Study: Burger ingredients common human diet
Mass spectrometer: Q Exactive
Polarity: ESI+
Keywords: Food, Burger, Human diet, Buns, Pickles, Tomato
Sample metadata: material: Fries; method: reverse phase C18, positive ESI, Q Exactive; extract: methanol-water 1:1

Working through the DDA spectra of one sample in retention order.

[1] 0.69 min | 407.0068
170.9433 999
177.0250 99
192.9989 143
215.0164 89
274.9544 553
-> No annotation.

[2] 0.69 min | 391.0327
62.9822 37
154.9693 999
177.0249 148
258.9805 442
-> No annotation.

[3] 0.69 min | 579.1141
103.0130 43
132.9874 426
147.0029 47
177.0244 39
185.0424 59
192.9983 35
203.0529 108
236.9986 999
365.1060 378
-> No annotation.

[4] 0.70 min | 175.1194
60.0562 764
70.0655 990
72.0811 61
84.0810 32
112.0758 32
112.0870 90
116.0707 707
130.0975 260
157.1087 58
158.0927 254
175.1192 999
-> Arginine, C6H14N4O2, [M+H]+, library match (level 2). SMILES NC(=N)NCCCC(N)C(=O)O.
Peak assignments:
- 175.1192 C6H15N4O2+ (precursor)
- 158.0927 C6H12N3O2+
- 157.1087 C6H13N4O+
- 130.0975 C5H12N3O+
- 116.0707 C5H10NO2+ (*CCCC(N)C(=O)O)
- 112.0870 C5H10N3+
- 72.0811 C4H10N+
- 70.0655 C4H8N+

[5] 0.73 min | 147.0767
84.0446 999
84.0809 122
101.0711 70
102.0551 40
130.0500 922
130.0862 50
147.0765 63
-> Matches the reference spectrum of Glutamine. Formula C5H10N2O3, ion [M+H]+, structure N=C(O)CCC(N)C(=O)O. Isomers are not excluded.
Peak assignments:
- 147.0765 C5H11N2O3+ (precursor)
- 130.0500 C5H8NO3+
- 102.0551 C4H8NO2+
- 101.0711 C4H9N2O+
- 84.0446 C4H6NO+
